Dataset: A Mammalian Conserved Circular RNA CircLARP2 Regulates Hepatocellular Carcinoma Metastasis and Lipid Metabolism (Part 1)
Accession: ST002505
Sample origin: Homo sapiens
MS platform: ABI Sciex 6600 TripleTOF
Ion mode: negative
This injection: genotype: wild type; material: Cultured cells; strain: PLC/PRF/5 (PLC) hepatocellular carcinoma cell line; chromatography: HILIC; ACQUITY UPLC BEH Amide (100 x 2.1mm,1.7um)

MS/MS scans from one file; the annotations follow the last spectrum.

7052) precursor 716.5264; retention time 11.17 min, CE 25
140.011:4[C2H7NO4P-] 196.039:3 253.218:52[C16H29O2-] 255.234:36[C16H31O2-] 281.249:100[C18H33O2-] 283.265:17[C18H35O2-] 452.280:4[C21H43NO7P-] 716.527:22[precursor]
7073) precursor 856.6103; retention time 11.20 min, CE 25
112.985:9 168.043:5[C4H11NO4P-] 224.069:2 255.233:7[C16H31O2-] 279.234:8[C18H31O2-] 281.249:12[C18H33O2-] 283.265:33[C18H35O2-] 305.250:100[C20H33O2-] 307.266:9[C20H35O2-] 309.283:2 333.281:16[C22H37O2-] 508.344:6 796.588:48[C45H83NO8P-]
7074) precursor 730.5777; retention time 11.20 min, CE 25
255.234:100[C16H31O2-] 269.250:3 281.250:25[C18H33O2-] 474.337:3 492.348:7[C25H51NO6P-] 730.578:24[precursor]
7075) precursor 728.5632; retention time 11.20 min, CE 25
253.218:10[C16H29O2-] 255.234:10[C16H31O2-] 281.250:100[C18H33O2-] 446.306:3 464.316:8[C23H47NO6P-] 728.563:16[precursor]
7083) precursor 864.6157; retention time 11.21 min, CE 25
224.069:2 285.260:8[C21H33-] 303.235:5[C20H31O2-] 327.235:4[C22H31O2-] 329.250:100[C22H33O2-] 357.282:4[C24H37O2-] 474.338:3 492.348:13[C25H51NO6P-] 804.594:42[C47H83NO7P-]
7090) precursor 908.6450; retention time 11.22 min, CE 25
154.117:4 224.069:4[C7H15NO5P-] 281.250:100[C18H33O2-] 331.830:4 359.297:49[C24H39O2-] 426.230:5[C25H32NO5-] 548.159:4 848.620:39[C49H87NO8P-]
7092) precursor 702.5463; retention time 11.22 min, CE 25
253.218:4 255.234:100[C16H31O2-] 281.248:2 282.252:3 446.308:2 464.315:6[C23H47NO6P-] 702.545:16[precursor]
7094) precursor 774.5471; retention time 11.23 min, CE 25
78.958:2 140.011:4 177.165:2 196.038:3 229.196:7[C17H25-] 283.244:48[C21H31-] 327.234:100[C22H31O2-] 446.303:9 464.317:31 464.384:3 472.251:2 774.549:24[precursor]
7095) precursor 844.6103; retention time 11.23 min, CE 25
168.043:3 255.233:3 267.234:11[C17H31O2-] 281.250:100[C18H33O2-] 295.265:55[C19H35O2-] 309.281:4 321.281:2 506.326:2 520.337:4 784.589:39[C44H83NO8P-]
7096) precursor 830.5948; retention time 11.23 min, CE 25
168.043:3 253.219:2 255.234:3 279.234:32[C18H31O2-] 281.250:100[C18H33O2-] 283.266:9 307.264:5[C20H35O2-] 327.234:3 506.329:3 770.574:35[C43H81NO8P-]
7101) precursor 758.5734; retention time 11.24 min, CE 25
168.043:5[C4H11NO4P-] 224.070:3 253.218:4[C16H29O2-] 255.234:12[C16H31O2-] 267.234:33[C17H31O2-] 269.250:27[C17H33O2-] 281.250:100[C18H33O2-] 282.253:16 283.263:14 295.265:22[C19H35O2-] 494.327:3 758.578:23[precursor]
7109) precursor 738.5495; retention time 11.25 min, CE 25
140.012:4 279.233:12[C18H31O2-] 281.250:8[C18H33O2-] 293.250:23[C19H33O2-] 301.902:9 303.234:5[C20H31O2-] 305.250:100[C20H33O2-] 432.293:2 450.299:11[C22H45NO6P-] 462.296:2 466.918:3 738.547:18[precursor]
7112) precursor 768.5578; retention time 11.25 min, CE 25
140.011:6 196.038:4 253.218:4[C16H29O2-] 279.234:39[C18H31O2-] 281.250:99[C18H33O2-] 283.266:3 303.234:3 304.237:4 305.249:7[C20H33O2-] 307.265:100[C20H35O2-] 309.281:16[C20H37O2-] 319.266:3 333.282:3 335.296:3 478.296:3 504.310:3 768.558:33[precursor]
7117) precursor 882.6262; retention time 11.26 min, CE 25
112.985:32 155.123:5 168.043:5[C4H11NO4P-] 255.235:18[C16H31O2-] 281.250:74[C18H33O2-] 283.265:29[C18H35O2-] 305.249:59[C20H33O2-] 307.266:6 309.281:15[C20H37O2-] 331.266:88[C22H35O2-] 333.282:56[C22H37O2-] 335.297:6[C22H39O2-] 359.296:35[C24H39O2-] 478.828:4 508.345:5 534.354:5 631.401:4[C33H60O9P-] 822.604:100[C47H85NO8P-]
7123) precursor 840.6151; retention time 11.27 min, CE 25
152.995:2 259.244:6[C19H31-] 281.249:3 283.265:3 303.234:100[C20H31O2-] 304.237:3 305.249:5[C20H33O2-] 307.265:25[C20H35O2-] 476.352:3 490.331:2 494.364:13[C25H53NO6P-] 753.549:3 780.594:48[C45H83NO7P-]
7129) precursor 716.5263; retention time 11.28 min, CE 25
140.011:3 196.038:2 253.218:29[C16H29O2-] 255.234:42[C16H31O2-] 269.249:15[C17H33O2-] 281.250:100[C18H33O2-] 283.265:8[C18H35O2-] 452.281:4[C21H43NO7P-] 716.529:22[precursor]
7132) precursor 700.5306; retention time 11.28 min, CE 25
253.218:9[C16H29O2-] 255.234:7[C16H31O2-] 267.234:17[C17H31O2-] 281.249:100[C18H33O2-] 418.274:3 436.286:7 700.532:19[precursor]
7133) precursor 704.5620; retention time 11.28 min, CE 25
227.202:3 241.218:2 255.234:100[C16H31O2-] 448.320:2 466.332:7[C23H49NO6P-] 704.562:18[precursor]
7135) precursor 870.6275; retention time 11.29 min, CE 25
253.218:34[C16H29O2-] 281.250:100[C18H33O2-] 293.250:21[C19H33O2-] 295.266:42[C19H35O2-] 307.265:96[C20H35O2-] 309.283:15 321.281:66[C21H37O2-] 349.311:18[C23H41O2-] 357.278:15 396.138:15[C22H23NO4P-] 810.614:93 816.484:16
7144) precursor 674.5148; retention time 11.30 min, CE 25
213.165:3 227.202:10[C14H27O2-] 243.729:3 255.234:100[C16H31O2-] 366.407:3 387.062:3 436.283:9[C21H43NO6P-] 674.517:18[precursor]

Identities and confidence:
7052 (716.5264): PE 34:1, C39H76NO8P, [M-H]-; phosphatidylethanolamine by its class-specific fragments.
7073 (856.6103): [M+HCOO]- of PC 18:0_20:3, C46H86NO8P (rule-based lipid annotation). Double-bond positions are not determined.
7074 (730.5777): Composition C41H81NO7P-; not identified further.
7075 (728.5632): Composition C41H79NO7P-; not identified further.
7083 (864.6157): Likely formula C48H86NO7P ([M+HCOO]-, ion C49H87NO9P-).
7090 (908.6450): [M+HCOO]- of PC 18:1_24:4, C50H90NO8P (rule-based lipid annotation).
7092 (702.5463): Likely formula C39H78NO7P ([M-H]-, ion C39H77NO7P-). Likely class: Glycerophospholipids.
7094 (774.5471): Composition C45H77NO7P-; not identified further. Likely class: Glycerophospholipids.
7095 (844.6103): phosphatidylcholine; PC 18:1_19:1; C45H86NO8P; [M+HCOO]-.
7096 (830.5948): PC 18:1_18:1, C44H84NO8P, [M+HCOO]-; phosphatidylcholine by its class-specific fragments.
7101 (758.5734): Likely formula C42H82NO8P ([M-H]-, ion C42H81NO8P-).
7109 (738.5495): Likely formula C42H78NO7P ([M-H]-, ion C42H77NO7P-).
7112 (768.5578): Lipid: PE 18:1_20:2 (C43H80NO8P, [M-H]-). Double-bond positions are not determined.
7117 (882.6262): phosphatidylcholine; PC 40:4; C48H88NO8P; [M+HCOO]-.
7123 (840.6151): Composition C47H87NO9P-; not identified further.
7129 (716.5263): PE 16:0_18:1, C39H76NO8P, [M-H]-; phosphatidylethanolamine by its class-specific fragments.
7132 (700.5306): Likely formula C39H76NO7P ([M-H]-, ion C39H75NO7P-). Likely class: Glycerophospholipids.
7133 (704.5620): Composition C39H79NO7P-; not identified further.
7135 (870.6275): Likely formula C47H88NO8P ([M+HCOO]-, ion C48H89NO10P-).
7144 (674.5148): Composition C37H73NO7P-; not identified further.
